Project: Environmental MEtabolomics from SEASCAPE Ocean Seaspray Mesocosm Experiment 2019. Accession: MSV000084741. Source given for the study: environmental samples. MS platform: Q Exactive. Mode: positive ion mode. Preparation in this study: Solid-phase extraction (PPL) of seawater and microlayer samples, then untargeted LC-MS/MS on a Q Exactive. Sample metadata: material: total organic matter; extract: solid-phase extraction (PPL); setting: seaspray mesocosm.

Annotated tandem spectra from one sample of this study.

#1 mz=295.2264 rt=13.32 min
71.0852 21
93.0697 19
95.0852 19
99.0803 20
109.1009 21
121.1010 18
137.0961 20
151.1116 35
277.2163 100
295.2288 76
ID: Tentative: FA 18:3;O (C18H30O3, [M+H]+).
Peaks: 71.0852 = C5H11+; 93.0697 = C7H9+; 95.0852 = C7H11+; 99.0803 = C6H11O+ (loss of C12H20O2); 109.1009 = C8H13+ (loss of C10H18O3); 121.1010 = C9H13+ (loss of C9H18O3); 137.0961 = C9H13O+ (loss of C9H18O2); 151.1116 = C10H15O+ (loss of C8H16O2); 277.2163 = C18H29O2+ (loss of H2O); 295.2288 = C18H31O3+ (precursor)

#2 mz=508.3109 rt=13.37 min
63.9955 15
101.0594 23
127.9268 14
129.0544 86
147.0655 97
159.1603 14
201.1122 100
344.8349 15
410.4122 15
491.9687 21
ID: C24H46NO10+; most likely C24H42O10 as [M+NH4]+. No structure assigned. This ion alone may not settle the call.
Peaks: 101.0594 = C5H9O2+; 129.0544 = C6H9O3+; 147.0655 = C6H11O4+; 201.1122 = C10H17O4+

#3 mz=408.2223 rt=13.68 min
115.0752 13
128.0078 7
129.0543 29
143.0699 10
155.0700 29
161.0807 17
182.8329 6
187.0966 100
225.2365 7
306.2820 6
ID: C18H34NO9+; most likely C18H30O9 as [M+NH4]+. No structure assigned.
Ranked candidates for C18H30O9 [M+NH4]+: COC(=O)CCCCC(=O)OCCOCCOC(=O)CCCCC(=O)OC (in silico) 0.16; CCCC(C(=O)OC)C(=O)OCCOCCOC(=O)C(CCC)C(=O)OC 0.05; COC(=O)C(C(=O)OCCOCCOC(=O)C(C(=O)OC)C(C)C)C(C)C 0.05; none of these 0.74
Peaks: 115.0752 = C6H11O2+; 129.0543 = C6H9O3+; 143.0699 = C7H11O3+; 155.0700 = C8H11O3+; 161.0807 = C7H13O4+; 187.0966 = C9H15O4+

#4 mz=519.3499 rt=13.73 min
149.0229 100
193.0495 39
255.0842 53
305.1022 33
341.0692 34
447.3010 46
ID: C25H52NaO9+; most likely C25H52O9 as [M+Na]+. No structure assigned. This ion alone may not settle the call.
Peaks: 149.0229 = C8H5O3+

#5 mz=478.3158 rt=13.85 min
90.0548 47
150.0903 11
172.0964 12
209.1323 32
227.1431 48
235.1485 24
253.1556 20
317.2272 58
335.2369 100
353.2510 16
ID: C27H44NO6+; most likely C27H43NO6 as [M+H]+. No structure assigned.
Peaks: 90.0548 = C3H8NO2+; 150.0903 = C9H12NO+; 172.0964 = C8H14NO3+; 209.1323 = C16H17+; 227.1431 = C16H19O+; 235.1485 = C18H19+; 335.2369 = C24H31O+ (loss of C3H13NO5)

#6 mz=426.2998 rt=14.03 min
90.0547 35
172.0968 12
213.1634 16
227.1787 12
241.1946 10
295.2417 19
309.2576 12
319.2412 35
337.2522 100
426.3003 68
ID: Level 3: related to the [M+H-2H2O]+ ion of Ala-CA, CC(NC(=O)CCC(C)C1CCC2C3C(O)CC4CC(O)CCC4(C)C3CC(O)C12C)C(=O)O, with -H2O (-18.0106 Da). That gives C27H40NO3+. The link is tentative.
Peaks: 90.0547 = C3H8NO2+; 172.0968 = C8H14NO3+; 213.1634 = C16H21+; 227.1787 = C17H23+ (loss of C10H17NO3); 241.1946 = C18H25+ (loss of C9H15NO3); 295.2417 = C22H31+ (loss of C5H9NO3); 309.2576 = C23H33+ (loss of C4H7NO3); 319.2412 = C24H31+ (loss of C3H9NO3); 337.2522 = C24H33O+ (loss of C3H7NO2); 426.3003 = C27H40NO3+ (precursor)

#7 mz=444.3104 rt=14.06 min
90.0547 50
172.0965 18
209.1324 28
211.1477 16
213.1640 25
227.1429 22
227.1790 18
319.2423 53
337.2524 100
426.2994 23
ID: Composition C27H42NO4+; not identified further.
Peaks: 90.0547 = C3H8NO2+; 172.0965 = C8H14NO3+; 209.1324 = C16H17+; 211.1477 = C16H19+; 213.1640 = C16H21+; 227.1429 = C16H19O+; 227.1790 = C17H23+; 319.2423 = C24H31+ (loss of C3H11NO4); 337.2524 = C24H33O+ (loss of C3H9NO3); 426.2994 = C27H40NO3+ (loss of H2O)

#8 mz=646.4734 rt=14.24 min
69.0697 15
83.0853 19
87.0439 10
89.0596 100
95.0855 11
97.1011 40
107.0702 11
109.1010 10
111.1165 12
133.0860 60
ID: C31H68NO12+; most likely C31H64O12 as [M+NH4]+. No structure assigned.
Ranked candidates for C31H64O12 [M+NH4]+: OCCCCCCCCCCCOCCOCCOCCOCCOCCOCCOCCOCCOCCOCCO (in silico) 0.04; CCCCCCCCCC(O)COCCOCCOCCOCCOCCOCCOCCOCCOCCOCCO (in silico) 0.04; CCCCCCCCCCC(O)OCCOCCOCCOCCOCCOCCOCCOCCOCCOCCO (in silico) 0.03; none of these 0.89
Peaks: 69.0697 = C5H9+; 83.0853 = C6H11+; 87.0439 = C4H7O2+; 89.0596 = C4H9O2+; 95.0855 = C7H11+; 97.1011 = C7H13+; 107.0702 = C4H11O3+; 109.1010 = C8H13+; 111.1165 = C8H15+; 133.0860 = C6H13O3+
